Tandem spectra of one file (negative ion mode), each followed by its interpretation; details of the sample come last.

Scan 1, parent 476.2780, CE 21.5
71.048; 32
71.052; 23
214.048; 28
279.233; 1000 <C18H31O2->
476.278; 353 <C23H43NO7P- (precursor)>
Result: lysophosphatidylethanolamine; LPE 18:2; C23H44NO7P; [M-H]-. The chain is known only by its carbons and double bonds. RT 1.8 min.

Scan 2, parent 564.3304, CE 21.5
56.036; 58
224.068; 20
242.080; 22
279.233; 611 <C18H31O2->
504.309; 1000 <C25H47NO7P- (loss of C2H4O2)>
Result: lysophosphatidylcholine; LPC 18:2; C26H50NO7P; [M+HCOO]-. Double-bond position and branching are not determined. RT 1.8 min.

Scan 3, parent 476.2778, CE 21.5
52.921; 21
214.048; 29
279.233; 1000 <C18H31O2->
476.278; 358 <C23H43NO7P- (precursor)>
Result: Likely formula C23H44NO7P ([M-H]-, ion C23H43NO7P-). Likely class: Glycerophospholipids. RT 1.9 min.

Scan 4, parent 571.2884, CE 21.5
118.074; 22
152.995; 36 <C3H6O5P->
255.232; 55 <C16H31O2->
315.048; 51 <C9H16O10P->
391.226; 50 <C19H36O6P->
571.288; 1000 <C25H48O12P- (precursor)>
Result: The ion is C25H48O12P-. Likely class: Glycerophospholipids. RT 2.0 min.

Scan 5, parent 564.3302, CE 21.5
56.036; 57
224.069; 25
279.233; 363 <C18H31O2->
504.309; 1000 <C25H47NO7P- (loss of C2H4O2)>
Result: Fragments are those of a lysophosphatidylcholine. Mass fits LPC 18:2, C26H50NO7P, as [M+HCOO]-. RT 2.2 min.

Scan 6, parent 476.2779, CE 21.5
52.921; 45
196.037; 91 <C5H11NO5P->
214.047; 22
279.233; 1000 <C18H31O2->
476.278; 757 <C23H43NO7P- (precursor)>
Result: Likely formula C23H44NO7P ([M-H]-, ion C23H43NO7P-). Likely class: Glycerophospholipids. RT 2.3 min.

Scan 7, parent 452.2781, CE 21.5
183.915; 34
190.177; 33
196.037; 62 <C5H11NO5P->
224.260; 31
255.233; 1000 <C16H31O2->
309.174; 37
310.292; 32
376.820; 31
452.278; 685 <C21H43NO7P- (precursor)>
Result: lysophosphatidylethanolamine; LPE 16:0; C21H44NO7P; [M-H]-. RT 2.4 min.

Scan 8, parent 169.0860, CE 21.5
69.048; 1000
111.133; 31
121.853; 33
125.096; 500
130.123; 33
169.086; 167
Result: No confident match or formula. RT 2.4 min.

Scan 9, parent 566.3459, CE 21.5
84.912; 44
114.055; 44 <C5H8NO2->
140.012; 36
240.754; 60
255.305; 47 <C18H39->
281.248; 513 <C18H33O2->
358.779; 41
506.325; 1000 <C25H49NO7P- (loss of C2H4O2)>
Result: Level 3: LPC 18:1 | C26H52NO7P | [M+HCOO]-. Double-bond position and branching are not determined. RT 2.6 min.

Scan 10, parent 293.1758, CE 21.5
69.915; 107
200.857; 236
221.155; 666 <C14H21O2- (loss of C3H4O2)>
236.106; 1000 <C13H16O4-•>
237.197; 109
293.177; 635 <C17H25O4- (precursor)>
Result: The ion is C17H25O4-. RT 2.6 min.

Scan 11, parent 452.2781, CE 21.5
70.052; 55
196.037; 82 <C5H11NO5P->
255.233; 1000 <C16H31O2->
452.278; 914 <C21H43NO7P- (precursor)>
Result: Lipid: LPE 16:0 (C21H44NO7P, [M-H]-). Branching and the place of the chain on the backbone are not determined. RT 2.9 min.

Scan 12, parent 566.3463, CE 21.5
54.915; 29
182.036; 24
184.856; 26
281.249; 361 <C18H33O2->
352.197; 32
506.325; 1000 <C25H49NO7P- (loss of C2H4O2)>
Result: Lipid: LPC 18:1 (C26H52NO7P, [M+HCOO]-). RT 3.0 min.

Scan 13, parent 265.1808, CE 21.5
53.009; 49
146.992; 51
219.175; 1000 <C15H23O- (loss of CH2O2)>
233.827; 58
242.151; 48
Result: The ion is C16H25O3-. RT 3.0 min.

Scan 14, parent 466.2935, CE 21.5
69.085; 176
69.089; 34
196.038; 69 <C5H11NO5P->
214.048; 28
269.248; 902 <C17H33O2->
466.294; 1000 <C22H45NO7P- (precursor)>
Result: Lipid: LPE 17:0 (C22H46NO7P, [M-H]-). Branching and the place of the chain on the backbone are not determined. RT 3.3 min.

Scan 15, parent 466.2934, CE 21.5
103.947; 36
106.138; 25
163.923; 27
188.119; 34
196.037; 100
204.105; 33
269.248; 967 <C17H33O2->
466.293; 1000 <C22H45NO7P- (precursor)>
Result: Lipid: LPE 17:0 (C22H46NO7P, [M-H]-). RT 3.5 min.

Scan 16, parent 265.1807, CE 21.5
62.925; 220
127.846; 219
176.149; 225
219.174; 1000 <C15H23O- (loss of CH2O2)>
221.922; 234
Result: The ion is C16H25O3-. RT 3.8 min.

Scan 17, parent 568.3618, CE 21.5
102.851; 38
283.264; 273 <C18H35O2->
427.434; 54
456.062; 47
477.493; 42
508.341; 1000 <C25H51NO7P- (loss of C2H4O2)>
545.138; 45
Result: LPC 18:0, C26H54NO7P, [M+HCOO]-; lysophosphatidylcholine by its class-specific fragments. The spectrum gives chain length, not branching or attachment site. RT 4.0 min.

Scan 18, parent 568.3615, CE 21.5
283.263; 223 <C18H35O2->
498.367; 36
508.341; 1000 <C25H51NO7P- (loss of C2H4O2)>
508.413; 64
515.193; 40
Result: lysophosphatidylcholine; LPC 18:0; C26H54NO7P; [M+HCOO]-. RT 4.1 min.

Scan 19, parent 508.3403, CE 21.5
52.985; 35
62.032; 35
109.046; 37
196.037; 63 <C5H11NO5P->
214.047; 47
262.914; 41
311.295; 858 <C20H39O2->
508.340; 1000 <C25H51NO7P- (precursor)>
Result: lysophosphatidylethanolamine; LPE 20:0; C25H52NO7P; [M-H]-. The spectrum gives chain length, not branching or attachment site. RT 6.3 min.

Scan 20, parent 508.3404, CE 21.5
196.037; 103 <C5H11NO5P->
205.052; 28
214.047; 40
311.296; 851 <C20H39O2->
395.184; 29
508.340; 1000 <C25H51NO7P- (precursor)>
Result: Level 3: LPE 20:0 | C25H52NO7P | [M-H]-. The spectrum gives chain length, not branching or attachment site. RT 6.5 min.

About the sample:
Organism: Solanum lycopersicum
Acquired on: Thermo Q Exactive Plus Orbitrap
This injection: strain: Moneymaker; treatment: control (no waterlogging); extract: isopropanol/chloroform/methanol lipid extraction; method: C30 reversed phase, negative mode; material: roots
Study: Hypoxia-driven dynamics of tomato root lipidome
